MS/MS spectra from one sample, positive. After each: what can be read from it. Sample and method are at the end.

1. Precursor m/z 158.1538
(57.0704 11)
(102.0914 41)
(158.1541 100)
C9H20NO+; most likely C9H19NO as [M+H]+. No structure assigned. Retention time: 4.5 min.
Fragment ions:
57.0704 C4H9+
102.0914 C5H12NO+ (loss of C4H8)
158.1541 C9H20NO+ (precursor)

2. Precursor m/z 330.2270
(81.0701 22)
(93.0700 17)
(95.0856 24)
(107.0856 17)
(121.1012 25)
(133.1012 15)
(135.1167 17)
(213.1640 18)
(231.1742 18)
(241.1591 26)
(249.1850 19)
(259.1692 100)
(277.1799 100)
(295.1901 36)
C17H32NO5+; most likely C17H28O5 as [M+NH4]+. No structure assigned. Retention time: 4.7 min.
Fragment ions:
81.0701 C6H9+
93.0700 C7H9+
95.0856 C7H11+
107.0856 C8H11+
121.1012 C9H13+
133.1012 C10H13+
135.1167 C10H15+
213.1640 C16H21+
231.1742 C16H23O+ (loss of CH9NO4)
241.1591 C17H21O+ (loss of H11NO4)
249.1850 C16H25O2+ (loss of CH7NO3)
259.1692 C17H23O2+ (loss of H9NO3)
277.1799 C17H25O3+ (loss of 2 H2O + NH3)
295.1901 C17H27O4+ (loss of H2O + NH3)

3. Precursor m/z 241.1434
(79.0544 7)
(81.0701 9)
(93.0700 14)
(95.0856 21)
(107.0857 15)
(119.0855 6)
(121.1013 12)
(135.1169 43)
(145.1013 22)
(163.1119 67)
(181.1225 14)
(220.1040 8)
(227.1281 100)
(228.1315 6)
C13H21O4+; most likely C13H20O4 as [M+H]+. No structure assigned. Retention time: 4.8 min.
Fragment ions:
79.0544 C6H7+
81.0701 C6H9+
93.0700 C7H9+
95.0856 C7H11+
107.0857 C8H11+
119.0855 C9H11+
121.1013 C9H13+
135.1169 C10H15+
145.1013 C11H13+ (loss of C2H8O4)
163.1119 C11H15O+ (loss of C2H6O3)
181.1225 C11H17O2+ (loss of C2H4O2)
227.1281 C12H19O4+ (loss of CH2)

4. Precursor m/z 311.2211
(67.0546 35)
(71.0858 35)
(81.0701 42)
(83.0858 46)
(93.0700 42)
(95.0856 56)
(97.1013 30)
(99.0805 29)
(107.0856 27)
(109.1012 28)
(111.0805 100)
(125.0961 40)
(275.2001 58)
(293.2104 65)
The ion is C18H31O4+. Class: Fatty Acyls. Retention time: 4.8 min.
Fragment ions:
67.0546 C5H7+
71.0858 C5H11+
81.0701 C6H9+
83.0858 C6H11+
93.0700 C7H9+
95.0856 C7H11+
97.1013 C7H13+
99.0805 C6H11O+
107.0856 C8H11+
109.1012 C8H13+
111.0805 C7H11O+
125.0961 C8H13O+
275.2001 C18H27O2+ (loss of 2 H2O)
293.2104 C18H29O3+ (loss of H2O)

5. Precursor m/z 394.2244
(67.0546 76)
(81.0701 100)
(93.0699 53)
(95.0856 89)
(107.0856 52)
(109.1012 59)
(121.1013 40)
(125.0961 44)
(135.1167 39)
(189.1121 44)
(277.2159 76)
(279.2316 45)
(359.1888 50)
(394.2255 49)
C18H36NO6S+; most likely C18H32O6S as [M+NH4]+. No structure assigned. Class: Fatty Acyls. Retention time: 4.5 min.
Fragment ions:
67.0546 C5H7+
81.0701 C6H9+
93.0699 C7H9+
95.0856 C7H11+
107.0856 C8H11+
109.1012 C8H13+
121.1013 C9H13+
125.0961 C8H13O+
135.1167 C10H15+
189.1121 C9H17O4+
359.1888 C18H31O5S+ (loss of H2O + NH3)
394.2255 C18H36NO6S+ (precursor)

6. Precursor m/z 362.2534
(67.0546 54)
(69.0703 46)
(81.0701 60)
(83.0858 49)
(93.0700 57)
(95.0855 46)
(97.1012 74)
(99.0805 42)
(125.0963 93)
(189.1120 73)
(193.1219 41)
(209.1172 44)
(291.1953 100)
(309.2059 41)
C18H36NO6+; most likely C18H32O6 as [M+NH4]+. No structure assigned. Retention time: 4.6 min.
Fragment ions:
67.0546 C5H7+
69.0703 C5H9+
81.0701 C6H9+
83.0858 C6H11+
93.0700 C7H9+
95.0855 C7H11+
97.1012 C7H13+
99.0805 C6H11O+
125.0963 C8H13O+
189.1120 C9H17O4+
193.1219 C12H17O2+
291.1953 C18H27O3+ (loss of H9NO3)
309.2059 C18H29O4+ (loss of 2 H2O + NH3)

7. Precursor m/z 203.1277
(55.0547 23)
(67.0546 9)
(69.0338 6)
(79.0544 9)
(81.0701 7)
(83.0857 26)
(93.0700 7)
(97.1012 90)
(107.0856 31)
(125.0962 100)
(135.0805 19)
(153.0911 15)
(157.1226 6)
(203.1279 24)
The ion is C10H19O4+. Retention time: 4.1 min.
Fragment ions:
55.0547 C4H7+
67.0546 C5H7+
69.0338 C4H5O+
79.0544 C6H7+
81.0701 C6H9+
83.0857 C6H11+
93.0700 C7H9+
97.1012 C7H13+
107.0856 C8H11+ (loss of C2H8O4)
125.0962 C8H13O+ (loss of C2H6O3)
135.0805 C9H11O+ (loss of CH8O3)
153.0911 C9H13O2+ (loss of CH6O2)
157.1226 C9H17O2+ (loss of CH2O2)
203.1279 C10H19O4+ (precursor)

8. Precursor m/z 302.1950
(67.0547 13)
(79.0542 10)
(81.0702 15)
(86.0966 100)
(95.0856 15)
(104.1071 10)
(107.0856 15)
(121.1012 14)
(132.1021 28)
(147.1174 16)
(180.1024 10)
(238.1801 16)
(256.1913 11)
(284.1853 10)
C15H28NO5+ fits the precursor and fragments; [M+H]+ of C15H27NO5. Structure not assigned. Retention time: 3.9 min.
Fragment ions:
67.0547 C5H7+
79.0542 C6H7+
81.0702 C6H9+
86.0966 C5H12N+
95.0856 C7H11+
104.1071 C5H14NO+
107.0856 C8H11+
121.1012 C9H13+
132.1021 C6H14NO2+
147.1174 C11H15+
238.1801 C14H24NO2+ (loss of CH2O2 + H2O)
256.1913 C14H26NO3+ (loss of CH2O2)
284.1853 C15H26NO4+ (loss of H2O)

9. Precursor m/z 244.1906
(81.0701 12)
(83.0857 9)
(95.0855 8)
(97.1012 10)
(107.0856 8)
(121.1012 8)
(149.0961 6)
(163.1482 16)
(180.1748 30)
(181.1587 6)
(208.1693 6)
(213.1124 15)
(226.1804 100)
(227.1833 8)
C13H26NO3+; most likely C13H25NO3 as [M+H]+. No structure assigned. Retention time: 4.3 min.
Fragment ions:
81.0701 C6H9+
83.0857 C6H11+
95.0855 C7H11+
97.1012 C7H13+
107.0856 C8H11+
121.1012 C9H13+
149.0961 C10H13O+ (loss of C3H13NO2)
163.1482 C12H19+ (loss of CH7NO3)
180.1748 C12H22N+ (loss of CH2O2 + H2O)
181.1587 C12H21O+ (loss of CH5NO2)
208.1693 C13H22NO+ (loss of 2 H2O)
226.1804 C13H24NO2+ (loss of H2O)
Structure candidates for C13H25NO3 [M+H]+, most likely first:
13-amino-13-oxotridecanoic acid, NC(=O)CCCCCCCCCCCC(=O)O (in silico): 0.21
none of these: 0.79

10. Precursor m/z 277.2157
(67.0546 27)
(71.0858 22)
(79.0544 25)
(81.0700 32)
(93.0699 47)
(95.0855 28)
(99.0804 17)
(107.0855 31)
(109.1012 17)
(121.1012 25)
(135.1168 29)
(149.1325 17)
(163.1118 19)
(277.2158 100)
The ion is C18H29O2+. Retention time: 4.4 min.
Fragment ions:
67.0546 C5H7+
71.0858 C5H11+
79.0544 C6H7+
81.0700 C6H9+
93.0699 C7H9+
95.0855 C7H11+
99.0804 C6H11O+
107.0855 C8H11+
109.1012 C8H13+
121.1012 C9H13+
135.1168 C10H15+
149.1325 C11H17+
163.1118 C11H15O+
277.2158 C18H29O2+ (precursor)

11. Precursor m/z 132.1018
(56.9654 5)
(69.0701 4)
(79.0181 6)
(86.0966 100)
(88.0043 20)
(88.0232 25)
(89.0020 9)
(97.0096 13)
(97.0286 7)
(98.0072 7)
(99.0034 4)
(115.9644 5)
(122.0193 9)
C6H14NO2+; most likely C6H13NO2 as [M+H]+. No structure assigned. Class: Carboxylic acids and derivatives. Retention time: 4.4 min.
Fragment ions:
69.0701 C5H9+ (loss of CH5NO2)
86.0966 C5H12N+ (loss of CH2O2)
Structure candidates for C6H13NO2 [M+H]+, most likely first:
Leucine, CC(C)CC(N)C(=O)O: 0.49
Isoleucine, CCC(C)C(N)C(=O)O: 0.08
Norleucine, CCCCC(N)C(=O)O: 0.03
none of these: 0.40

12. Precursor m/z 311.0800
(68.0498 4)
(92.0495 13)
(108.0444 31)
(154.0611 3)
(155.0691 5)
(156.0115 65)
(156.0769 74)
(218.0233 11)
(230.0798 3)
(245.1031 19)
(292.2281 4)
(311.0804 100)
Sulfadimethoxine, C12H14N4O4S, [M+H]+, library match (level 2). SMILES COc1cc(NS(=O)(=O)c2ccc(N)cc2)nc(OC)n1 Could also be Sulfadoxine (COc1ncnc(NS(=O)(=O)c2ccc(N)cc2)c1OC). Belongs to Benzenoids > Benzene and substituted derivatives. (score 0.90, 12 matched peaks). Retention time: 4.1 min.
Fragment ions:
92.0495 C6H6N+
108.0444 C6H6NO+
154.0611 C6H8N3O2+
156.0115 C6H6NO2S+
156.0769 C6H10N3O2+
218.0233 C6H8N3O4S+ (loss of C6H7N)
245.1031 C12H13N4O2+ (loss of H2O2S)
311.0804 C12H15N4O4S+ (precursor)

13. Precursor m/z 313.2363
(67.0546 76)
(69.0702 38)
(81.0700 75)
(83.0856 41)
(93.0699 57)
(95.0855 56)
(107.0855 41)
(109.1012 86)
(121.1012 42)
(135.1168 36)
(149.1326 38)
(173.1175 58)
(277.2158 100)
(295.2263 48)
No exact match. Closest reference: FA 18:2;O3 ([M+H-H2O]+ 311.2217), shifted by +2.0157 (+H2). Ion formula C18H33O4+. Probably two more hydrogens (a reduced form); the site is not known. The formula is firmer than the structure. Retention time: 4.4 min.
Fragment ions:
67.0546 C5H7+
69.0702 C5H9+
81.0700 C6H9+
83.0856 C6H11+
93.0699 C7H9+
95.0855 C7H11+
107.0855 C8H11+
109.1012 C8H13+
121.1012 C9H13+
135.1168 C10H15+
149.1326 C11H17+
277.2158 C18H29O2+ (loss of 2 H2O)
295.2263 C18H31O3+ (loss of H2O)

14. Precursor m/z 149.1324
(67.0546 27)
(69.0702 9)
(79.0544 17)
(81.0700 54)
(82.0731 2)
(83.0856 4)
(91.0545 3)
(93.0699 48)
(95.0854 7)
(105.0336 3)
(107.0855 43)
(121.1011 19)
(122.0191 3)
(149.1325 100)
The ion is C11H17+. May be an in-source fragment of scan 10. Retention time: 4.4 min.
Fragment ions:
67.0546 C5H7+ (loss of C6H10)
69.0702 C5H9+ (loss of C6H8)
79.0544 C6H7+ (loss of C5H10)
81.0700 C6H9+ (loss of C5H8)
83.0856 C6H11+ (loss of C5H6)
91.0545 C7H7+ (loss of C4H10)
93.0699 C7H9+ (loss of C4H8)
95.0854 C7H11+ (loss of C4H6)
107.0855 C8H11+ (loss of C3H6)
121.1011 C9H13+ (loss of C2H4)
149.1325 C11H17+ (precursor)

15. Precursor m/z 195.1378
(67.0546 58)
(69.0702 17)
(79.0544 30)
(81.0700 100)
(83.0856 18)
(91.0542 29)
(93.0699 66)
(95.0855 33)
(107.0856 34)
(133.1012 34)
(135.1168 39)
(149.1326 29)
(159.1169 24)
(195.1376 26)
The ion is C12H19O2+. Retention time: 4.4 min.
Fragment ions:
67.0546 C5H7+
69.0702 C5H9+
79.0544 C6H7+
81.0700 C6H9+
83.0856 C6H11+
91.0542 C7H7+
93.0699 C7H9+
95.0855 C7H11+
107.0856 C8H11+ (loss of C4H8O2)
133.1012 C10H13+ (loss of C2H6O2)
135.1168 C10H15+ (loss of C2H4O2)
149.1326 C11H17+ (loss of CH2O2)
159.1169 C12H15+ (loss of 2 H2O)
195.1376 C12H19O2+ (precursor)

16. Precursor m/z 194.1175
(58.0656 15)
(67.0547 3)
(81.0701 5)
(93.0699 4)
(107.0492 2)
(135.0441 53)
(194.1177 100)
The ion is C11H16NO2+. Retention time: 4.7 min.
Fragment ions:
58.0656 C3H8N+
67.0547 C5H7+
81.0701 C6H9+
93.0699 C7H9+
107.0492 C7H7O+ (loss of C4H9NO)
135.0441 C8H7O2+ (loss of C3H9N)
194.1177 C11H16NO2+ (precursor)
Structure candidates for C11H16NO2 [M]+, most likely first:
(4-carboxyphenyl)methyl-trimethylazanium, C[N+](C)(C)Cc1ccc(C(=O)O)cc1: 0.30
none of these: 0.70

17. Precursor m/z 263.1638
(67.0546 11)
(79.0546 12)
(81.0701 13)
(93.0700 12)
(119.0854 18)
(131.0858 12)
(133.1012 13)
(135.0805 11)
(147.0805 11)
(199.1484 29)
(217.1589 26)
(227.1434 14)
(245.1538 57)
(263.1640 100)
The ion is C16H23O3+. Retention time: 4.4 min.
Fragment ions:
67.0546 C5H7+
79.0546 C6H7+
81.0701 C6H9+
93.0700 C7H9+
119.0854 C9H11+
131.0858 C10H11+
133.1012 C10H13+
135.0805 C9H11O+
147.0805 C10H11O+
199.1484 C15H19+ (loss of CH2O2 + H2O)
217.1589 C15H21O+ (loss of CH2O2)
227.1434 C16H19O+ (loss of 2 H2O)
245.1538 C16H21O2+ (loss of H2O)
263.1640 C16H23O3+ (precursor)

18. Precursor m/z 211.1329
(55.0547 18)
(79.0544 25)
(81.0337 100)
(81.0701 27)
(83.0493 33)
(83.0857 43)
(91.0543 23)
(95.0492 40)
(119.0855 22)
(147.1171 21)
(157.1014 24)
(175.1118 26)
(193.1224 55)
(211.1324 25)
The ion is C12H19O3+. Retention time: 4.6 min.
Fragment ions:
55.0547 C4H7+
79.0544 C6H7+
81.0337 C5H5O+
81.0701 C6H9+
83.0493 C5H7O+
83.0857 C6H11+
91.0543 C7H7+
95.0492 C6H7O+
119.0855 C9H11+ (loss of C3H8O3)
147.1171 C11H15+ (loss of CH2O2 + H2O)
157.1014 C12H13+ (loss of 3 H2O)
175.1118 C12H15O+ (loss of 2 H2O)
193.1224 C12H17O2+ (loss of H2O)
211.1324 C12H19O3+ (precursor)

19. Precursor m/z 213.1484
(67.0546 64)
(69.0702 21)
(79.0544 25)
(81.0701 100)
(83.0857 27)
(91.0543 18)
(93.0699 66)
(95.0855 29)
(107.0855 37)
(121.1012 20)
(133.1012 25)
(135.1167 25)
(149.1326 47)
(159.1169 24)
The ion is C12H21O3+. Retention time: 4.4 min.
Fragment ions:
67.0546 C5H7+
69.0702 C5H9+
79.0544 C6H7+
81.0701 C6H9+
83.0857 C6H11+
91.0543 C7H7+
93.0699 C7H9+
95.0855 C7H11+
107.0855 C8H11+
121.1012 C9H13+ (loss of C3H8O3)
133.1012 C10H13+ (loss of C2H8O3)
135.1167 C10H15+ (loss of C2H6O3)
149.1326 C11H17+ (loss of CH2O2 + H2O)
159.1169 C12H15+ (loss of 3 H2O)

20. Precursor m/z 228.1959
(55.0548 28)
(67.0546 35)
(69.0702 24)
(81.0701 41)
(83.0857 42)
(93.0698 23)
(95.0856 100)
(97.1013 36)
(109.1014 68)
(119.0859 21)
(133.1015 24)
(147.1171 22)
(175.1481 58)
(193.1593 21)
The ion is C13H26NO2+. Class: Fatty Acyls. Retention time: 4.7 min.
Fragment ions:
55.0548 C4H7+
67.0546 C5H7+
69.0702 C5H9+
81.0701 C6H9+
83.0857 C6H11+
93.0698 C7H9+
95.0856 C7H11+
97.1013 C7H13+
109.1014 C8H13+
119.0859 C9H11+
133.1015 C10H13+ (loss of C3H13NO2)
147.1171 C11H15+ (loss of C2H11NO2)
175.1481 C13H19+ (loss of 2 H2O + NH3)
193.1593 C13H21O+ (loss of H2O + NH3)

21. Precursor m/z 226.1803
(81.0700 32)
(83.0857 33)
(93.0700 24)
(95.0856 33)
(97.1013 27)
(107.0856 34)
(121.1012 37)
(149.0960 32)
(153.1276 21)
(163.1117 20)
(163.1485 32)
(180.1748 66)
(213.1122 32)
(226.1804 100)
The ion is C13H24NO2+. Retention time: 4.3 min.
Fragment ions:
81.0700 C6H9+
83.0857 C6H11+
93.0700 C7H9+
95.0856 C7H11+
97.1013 C7H13+
107.0856 C8H11+
121.1012 C9H13+
149.0960 C10H13O+ (loss of C3H11NO)
153.1276 C10H17O+ (loss of C3H7NO)
163.1117 C11H15O+ (loss of C2H9NO)
163.1485 C12H19+ (loss of CH5NO2)
180.1748 C12H22N+ (loss of CH2O2)
226.1804 C13H24NO2+ (precursor)

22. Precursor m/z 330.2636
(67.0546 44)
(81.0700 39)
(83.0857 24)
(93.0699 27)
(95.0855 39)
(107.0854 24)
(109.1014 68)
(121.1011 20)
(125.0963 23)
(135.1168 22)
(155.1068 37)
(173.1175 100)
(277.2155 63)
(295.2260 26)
The ion is C18H36NO4+. Retention time: 4.4 min.
Fragment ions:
67.0546 C5H7+
81.0700 C6H9+
83.0857 C6H11+
93.0699 C7H9+
95.0855 C7H11+
107.0854 C8H11+
109.1014 C8H13+
121.1011 C9H13+
125.0963 C8H13O+
135.1168 C10H15+
155.1068 C9H15O2+
173.1175 C9H17O3+
277.2155 C18H29O2+ (loss of 2 H2O + NH3)
295.2260 C18H31O3+ (loss of H2O + NH3)

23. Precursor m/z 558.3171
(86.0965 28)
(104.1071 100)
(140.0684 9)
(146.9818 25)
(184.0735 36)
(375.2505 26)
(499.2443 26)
C26H50NNaO8P+; most likely C26H50NO8P as [M+Na]+. No structure assigned. Class: Glycerophospholipids. Retention time: 4.8 min.
Fragment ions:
86.0965 C5H12N+
104.1071 C5H14NO+
140.0684 C5H11NNaO2+
146.9818 C2H5NaO4P+
375.2505 C21H36NaO4+
499.2443 C23H41NaO8P+ (loss of C3H9N)

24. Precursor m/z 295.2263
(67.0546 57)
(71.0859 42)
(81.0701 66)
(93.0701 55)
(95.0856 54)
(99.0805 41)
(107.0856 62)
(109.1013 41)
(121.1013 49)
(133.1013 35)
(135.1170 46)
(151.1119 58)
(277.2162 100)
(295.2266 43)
The ion is C18H31O3+. Retention time: 4.8 min.
Fragment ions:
67.0546 C5H7+
71.0859 C5H11+
81.0701 C6H9+
93.0701 C7H9+
95.0856 C7H11+
99.0805 C6H11O+
107.0856 C8H11+
109.1013 C8H13+
121.1013 C9H13+
133.1013 C10H13+
135.1170 C10H15+
151.1119 C10H15O+
277.2162 C18H29O2+ (loss of H2O)
295.2266 C18H31O3+ (precursor)

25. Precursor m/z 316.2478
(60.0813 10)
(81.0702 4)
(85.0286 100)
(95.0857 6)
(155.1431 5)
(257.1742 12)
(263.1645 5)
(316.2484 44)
C17H33NO4, seen as [M+H]+: CAR 10:0. Compound class: acylcarnitine. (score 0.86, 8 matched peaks). Retention time: 4.7 min.
Fragment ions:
60.0813 C3H10N+
81.0702 C6H9+
85.0286 C4H5O2+
95.0857 C7H11+
155.1431 C10H19O+
257.1742 C14H25O4+ (loss of C3H9N)
316.2484 C17H34NO4+ (precursor)

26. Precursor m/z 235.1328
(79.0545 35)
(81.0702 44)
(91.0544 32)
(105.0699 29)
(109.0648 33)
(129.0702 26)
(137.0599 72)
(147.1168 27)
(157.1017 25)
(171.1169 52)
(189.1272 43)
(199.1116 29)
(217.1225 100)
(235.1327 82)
The ion is C14H19O3+. Retention time: 4.0 min.
Fragment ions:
79.0545 C6H7+
81.0702 C6H9+
91.0544 C7H7+
105.0699 C8H9+
109.0648 C7H9O+
129.0702 C10H9+
137.0599 C8H9O2+ (loss of C6H10O)
147.1168 C11H15+ (loss of C3H4O3)
157.1017 C12H13+ (loss of C2H6O3)
171.1169 C13H15+ (loss of CH2O2 + H2O)
189.1272 C13H17O+ (loss of CH2O2)
199.1116 C14H15O+ (loss of 2 H2O)
217.1225 C14H17O2+ (loss of H2O)
235.1327 C14H19O3+ (precursor)

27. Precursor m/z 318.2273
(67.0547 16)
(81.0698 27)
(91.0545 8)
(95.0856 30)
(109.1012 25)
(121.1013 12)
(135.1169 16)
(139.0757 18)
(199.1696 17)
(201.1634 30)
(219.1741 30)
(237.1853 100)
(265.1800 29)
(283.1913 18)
C16H32NO5+; most likely C16H28O5 as [M+NH4]+. No structure assigned. Retention time: 4.6 min.
Fragment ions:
67.0547 C5H7+
81.0698 C6H9+
91.0545 C7H7+
95.0856 C7H11+
109.1012 C8H13+
121.1013 C9H13+
135.1169 C10H15+
139.0757 C8H11O2+
199.1696 C12H23O2+
201.1634 C15H21+
219.1741 C15H23O+ (loss of CH9NO4)
237.1853 C15H25O2+ (loss of CH7NO3)
265.1800 C16H25O3+ (loss of 2 H2O + NH3)
283.1913 C16H27O4+ (loss of H2O + NH3)

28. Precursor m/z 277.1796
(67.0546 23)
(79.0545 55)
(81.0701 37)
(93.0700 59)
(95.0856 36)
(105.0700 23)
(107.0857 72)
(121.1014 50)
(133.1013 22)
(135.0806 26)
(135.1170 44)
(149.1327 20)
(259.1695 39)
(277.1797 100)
The ion is C17H25O3+. Retention time: 4.8 min.
Fragment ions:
67.0546 C5H7+
79.0545 C6H7+
81.0701 C6H9+
93.0700 C7H9+
95.0856 C7H11+
105.0700 C8H9+
107.0857 C8H11+
121.1014 C9H13+
133.1013 C10H13+
135.0806 C9H11O+
135.1170 C10H15+
149.1327 C11H17+
259.1695 C17H23O2+ (loss of H2O)
277.1797 C17H25O3+ (precursor)

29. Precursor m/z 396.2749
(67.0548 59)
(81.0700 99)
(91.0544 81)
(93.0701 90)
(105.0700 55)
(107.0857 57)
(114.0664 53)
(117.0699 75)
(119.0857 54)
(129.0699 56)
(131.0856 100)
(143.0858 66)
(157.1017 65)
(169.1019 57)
C22H38NO5+; most likely C22H34O5 as [M+NH4]+. No structure assigned. Retention time: 4.8 min.
Fragment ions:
67.0548 C5H7+
81.0700 C6H9+
91.0544 C7H7+
93.0701 C7H9+
105.0700 C8H9+
107.0857 C8H11+
117.0699 C9H9+
119.0857 C9H11+
129.0699 C10H9+
131.0856 C10H11+
143.0858 C11H11+
157.1017 C12H13+
169.1019 C13H13+

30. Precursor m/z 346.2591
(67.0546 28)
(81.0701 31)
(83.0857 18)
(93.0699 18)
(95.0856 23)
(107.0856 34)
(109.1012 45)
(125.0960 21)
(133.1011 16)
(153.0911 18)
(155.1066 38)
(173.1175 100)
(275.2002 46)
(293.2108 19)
C18H36NO5+; most likely C18H32O5 as [M+NH4]+. No structure assigned. Retention time: 4.2 min.
Fragment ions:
67.0546 C5H7+
81.0701 C6H9+
83.0857 C6H11+
93.0699 C7H9+
95.0856 C7H11+
107.0856 C8H11+
109.1012 C8H13+
125.0960 C8H13O+
133.1011 C10H13+
153.0911 C9H13O2+
155.1066 C9H15O2+
173.1175 C9H17O3+
275.2002 C18H27O2+ (loss of H9NO3)
293.2108 C18H29O3+ (loss of 2 H2O + NH3)

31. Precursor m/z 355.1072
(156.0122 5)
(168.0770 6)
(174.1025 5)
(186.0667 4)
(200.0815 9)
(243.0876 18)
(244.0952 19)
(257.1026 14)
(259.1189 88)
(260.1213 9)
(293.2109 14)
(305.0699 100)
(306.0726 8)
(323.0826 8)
C14H19N4O5S+; most likely C14H18N4O5S as [M+H]+. No structure assigned. Retention time: 4.1 min.
Fragment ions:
156.0122 C6H6NO2S+
168.0770 C7H10N3O2+
174.1025 C10H12N3+
186.0667 C10H8N3O+
200.0815 C11H10N3O+
243.0876 C12H11N4O2+
244.0952 C12H12N4O2+•
257.1026 C13H13N4O2+ (loss of CH6O3S)
259.1189 C13H15N4O2+ (loss of CH4O3S)
305.0699 C13H13N4O3S+ (loss of CH6O2)
323.0826 C13H15N4O4S+ (loss of CH4O)

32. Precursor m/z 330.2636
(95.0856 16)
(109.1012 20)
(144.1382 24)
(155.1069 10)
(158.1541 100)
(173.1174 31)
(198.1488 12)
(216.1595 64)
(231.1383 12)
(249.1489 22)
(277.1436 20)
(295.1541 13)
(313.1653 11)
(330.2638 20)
The ion is C18H36NO4+. Retention time: 3.9 min.
Fragment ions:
95.0856 C7H11+
109.1012 C8H13+
144.1382 C8H18NO+
155.1069 C9H15O2+
158.1541 C9H20NO+
173.1174 C9H17O3+
198.1488 C11H20NO2+
216.1595 C11H22NO3+
330.2638 C18H36NO4+ (precursor)

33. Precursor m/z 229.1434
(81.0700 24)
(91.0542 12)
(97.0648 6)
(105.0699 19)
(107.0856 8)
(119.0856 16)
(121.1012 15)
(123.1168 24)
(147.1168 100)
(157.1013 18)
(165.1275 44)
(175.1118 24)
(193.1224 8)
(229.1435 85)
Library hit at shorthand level: FA 12:2;O2 | C12H20O4 | [M+H]+. Retention time: 4.0 min.
Fragment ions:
81.0700 C6H9+
91.0542 C7H7+
97.0648 C6H9O+
105.0699 C8H9+
107.0856 C8H11+
119.0856 C9H11+
121.1012 C9H13+
123.1168 C9H15+
147.1168 C11H15+ (loss of CH6O4)
157.1013 C12H13+ (loss of H8O4)
165.1275 C11H17O+ (loss of CH2O2 + H2O)
175.1118 C12H15O+ (loss of 3 H2O)
193.1224 C12H17O2+ (loss of 2 H2O)
229.1435 C12H21O4+ (precursor)
